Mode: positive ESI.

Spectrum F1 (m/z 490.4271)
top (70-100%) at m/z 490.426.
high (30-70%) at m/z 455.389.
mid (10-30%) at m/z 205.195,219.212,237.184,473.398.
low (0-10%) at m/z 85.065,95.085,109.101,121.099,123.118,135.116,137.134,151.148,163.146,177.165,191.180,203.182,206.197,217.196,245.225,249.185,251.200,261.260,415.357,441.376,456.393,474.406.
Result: Likely formula C31H52O3 ([M+NH4]+, ion C31H56NO3+). RT = 16.6 min.
Fragment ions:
85.065 C5H9O+
95.085 C7H11+
109.101 C8H13+
151.148 C11H19+
205.195 C15H25+
217.196 C16H25+
237.184 C15H25O2+
245.225 C18H29+
249.185 C16H25O2+
251.200 C16H27O2+
415.357 C28H47O2+
455.389 C31H51O2+
473.398 C31H53O3+
490.426 C31H56NO3+ (precursor)

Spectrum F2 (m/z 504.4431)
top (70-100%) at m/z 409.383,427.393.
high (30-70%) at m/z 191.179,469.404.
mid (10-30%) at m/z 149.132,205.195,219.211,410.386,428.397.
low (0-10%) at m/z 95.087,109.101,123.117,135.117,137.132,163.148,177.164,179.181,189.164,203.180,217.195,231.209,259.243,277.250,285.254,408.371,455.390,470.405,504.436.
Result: Likely formula C32H54O3 ([M+NH4]+, ion C32H58NO3+). RT = 16.4 min.
Fragment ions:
109.101 C8H13+
137.132 C10H17+
177.164 C13H21+
205.195 C15H25+
217.195 C16H25+
219.211 C16H27+
259.243 C19H31+
409.383 C30H49+
427.393 C30H51O+
455.390 C31H51O2+
469.404 C32H53O2+
504.436 C32H58NO3+ (precursor)

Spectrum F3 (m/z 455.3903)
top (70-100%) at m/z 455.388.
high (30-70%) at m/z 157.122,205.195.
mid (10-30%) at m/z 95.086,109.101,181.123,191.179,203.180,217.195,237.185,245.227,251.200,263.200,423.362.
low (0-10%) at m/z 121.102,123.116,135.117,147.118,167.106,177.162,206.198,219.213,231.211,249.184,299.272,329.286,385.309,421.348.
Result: Ion formula C31H51O2+; adduct and structure open. RT = 16.5 min.
Fragment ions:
95.086 C7H11+
109.101 C8H13+
157.122 C9H17O2+
167.106 C10H15O2+
181.123 C11H17O2+
205.195 C15H25+
217.195 C16H25+
231.211 C17H27+
237.185 C15H25O2+
245.227 C18H29+
249.184 C16H25O2+
251.200 C16H27O2+
263.200 C17H27O2+
299.272 C22H35+
385.309 C26H41O2+
421.348 C30H45O+
423.362 C30H47O+
455.388 C31H51O2+ (precursor)

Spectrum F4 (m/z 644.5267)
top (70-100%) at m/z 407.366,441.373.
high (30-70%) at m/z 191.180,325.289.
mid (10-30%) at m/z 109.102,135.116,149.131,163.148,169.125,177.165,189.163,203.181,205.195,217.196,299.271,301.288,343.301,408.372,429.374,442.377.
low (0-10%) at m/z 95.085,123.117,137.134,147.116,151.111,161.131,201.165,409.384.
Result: Likely formula C40H66O5 ([M+NH4]+, ion C40H70NO5+). Class: Prenol lipids. RT = 16.4 min.
Fragment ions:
95.085 C7H11+
109.102 C8H13+
147.116 C11H15+
201.165 C15H21+
205.195 C15H25+
217.196 C16H25+
301.288 C22H37+
325.289 C24H37+
343.301 C24H39O+
407.366 C30H47+
409.384 C30H49+
429.374 C29H49O2+
441.373 C30H49O2+

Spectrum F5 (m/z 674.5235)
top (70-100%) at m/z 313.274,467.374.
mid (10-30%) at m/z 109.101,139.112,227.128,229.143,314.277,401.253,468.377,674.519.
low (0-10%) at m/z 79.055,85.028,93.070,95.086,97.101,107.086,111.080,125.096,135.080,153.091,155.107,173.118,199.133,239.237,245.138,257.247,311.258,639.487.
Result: Likely formula C37H68O9 ([M+NH4]+, ion C37H72NO9+). Class: Glycerolipids. RT = 16.4 min.
Fragment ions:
95.086 C7H11+
107.086 C8H11+
109.101 C8H13+
111.080 C7H11O+
125.096 C8H13O+
135.080 C9H11O+
139.112 C9H15O+
153.091 C9H13O2+
155.107 C9H15O2+
173.118 C9H17O3+
227.128 C12H19O4+
229.143 C12H21O4+
239.237 C16H31O+
313.274 C19H37O3+
401.253 C21H37O7+
467.374 C28H51O5+
674.519 C37H72NO9+ (precursor)

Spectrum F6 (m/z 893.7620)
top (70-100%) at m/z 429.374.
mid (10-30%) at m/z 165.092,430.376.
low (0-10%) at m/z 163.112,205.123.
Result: Ion formula C58H101O6+; adduct and structure open. RT = 16.5 min.
Fragment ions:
165.092 C10H13O2+
429.374 C29H49O2+

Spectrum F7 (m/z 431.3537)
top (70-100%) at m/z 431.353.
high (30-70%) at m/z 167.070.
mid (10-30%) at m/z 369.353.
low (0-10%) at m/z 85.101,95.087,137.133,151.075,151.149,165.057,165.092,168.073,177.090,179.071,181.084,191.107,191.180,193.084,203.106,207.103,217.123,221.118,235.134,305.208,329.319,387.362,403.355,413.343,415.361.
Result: Ion formula C28H47O3+; adduct and structure open. RT = 16.8 min.
Fragment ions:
137.133 C10H17+
151.075 C9H11O2+
151.149 C11H19+
167.070 C9H11O3+
177.090 C11H13O2+
179.071 C10H11O3+
191.107 C12H15O2+
203.106 C13H15O2+
207.103 C12H15O3+
217.123 C14H17O2+
221.118 C13H17O3+
235.134 C14H19O3+
329.319 C24H41+
369.353 C27H45+
387.362 C27H47O+
403.355 C27H47O2+
413.343 C28H45O2+
431.353 C28H47O3+ (precursor)

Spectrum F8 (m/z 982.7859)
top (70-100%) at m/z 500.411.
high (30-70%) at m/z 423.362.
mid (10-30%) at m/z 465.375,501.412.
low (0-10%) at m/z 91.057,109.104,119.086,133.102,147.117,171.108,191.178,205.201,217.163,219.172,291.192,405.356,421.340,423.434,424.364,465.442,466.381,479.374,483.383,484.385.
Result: No confident match or formula. RT = 16.6 min

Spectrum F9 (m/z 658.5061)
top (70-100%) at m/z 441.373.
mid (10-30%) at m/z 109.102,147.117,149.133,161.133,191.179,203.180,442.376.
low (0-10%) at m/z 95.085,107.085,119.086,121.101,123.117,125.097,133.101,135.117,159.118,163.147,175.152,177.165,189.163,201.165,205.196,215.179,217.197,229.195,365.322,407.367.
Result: Likely formula C40H64O6 ([M+NH4]+, ion C40H68NO6+). RT = 16.8 min.
Fragment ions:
95.085 C7H11+
107.085 C8H11+
109.102 C8H13+
119.086 C9H11+
147.117 C11H15+
159.118 C12H15+
215.179 C16H23+
229.195 C17H25+
365.322 C27H41+
407.367 C30H47+
441.373 C30H49O2+

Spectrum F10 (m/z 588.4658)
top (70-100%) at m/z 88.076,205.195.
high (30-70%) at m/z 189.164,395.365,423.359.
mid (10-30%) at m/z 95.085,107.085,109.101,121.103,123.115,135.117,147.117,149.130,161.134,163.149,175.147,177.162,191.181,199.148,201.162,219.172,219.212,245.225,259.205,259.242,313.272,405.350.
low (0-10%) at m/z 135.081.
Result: Ion formula C36H62NO5+; adduct and structure open. RT = 16.3 min.
Fragment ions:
95.085 C7H11+
107.085 C8H11+
109.101 C8H13+
135.081 C9H11O+
147.117 C11H15+
199.148 C15H19+
205.195 C15H25+
219.212 C16H27+
245.225 C18H29+
259.205 C18H27O+
259.242 C19H31+
313.272 C19H37O3+
395.365 C29H47+

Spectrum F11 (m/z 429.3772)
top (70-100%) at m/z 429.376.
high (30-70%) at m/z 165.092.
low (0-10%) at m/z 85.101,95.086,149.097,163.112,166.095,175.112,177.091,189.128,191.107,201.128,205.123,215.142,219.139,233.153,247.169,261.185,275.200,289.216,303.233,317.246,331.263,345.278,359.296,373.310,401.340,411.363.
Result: Not annotated. RT = 16.5 min

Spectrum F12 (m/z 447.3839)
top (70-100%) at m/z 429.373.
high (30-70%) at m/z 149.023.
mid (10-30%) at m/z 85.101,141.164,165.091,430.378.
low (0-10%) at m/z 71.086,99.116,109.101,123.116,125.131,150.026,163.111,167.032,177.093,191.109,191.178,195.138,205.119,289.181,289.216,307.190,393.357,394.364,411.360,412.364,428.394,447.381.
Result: Likely formula C29H50O3 ([M+H]+, ion C29H51O3+). RT = 16.5 min.
Fragment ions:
71.086 C5H11+
85.101 C6H13+
99.116 C7H15+
141.164 C10H21+
163.111 C11H15O+
165.091 C10H13O2+
411.360 C29H47O+
429.373 C29H49O2+
447.381 C29H51O3+ (precursor)
Possible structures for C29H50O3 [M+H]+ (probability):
Tocopherylquinone, CC1=C(C)C(=O)C(CCC(C)(O)CCCC(C)CCCC(C)CCCC(C)C)=C(C)C1=O: 35%
Cc1c(O)c(C)c2c(c1CO)OC(C)(CCCC(C)CCCC(C)CCCC(C)C)CC2: 18%
CCC(CCC(C)C1CCC2C3CC(=O)C4(O)CC(O)CCC4(C)C3CCC12C)C(C)C: 6%
none of these: 41%

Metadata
Source given for the study: eudicotyledons
MS platform: Maxis II q-TOF
Preparation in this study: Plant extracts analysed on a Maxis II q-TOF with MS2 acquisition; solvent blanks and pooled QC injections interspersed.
Title: Various plant parts
Repository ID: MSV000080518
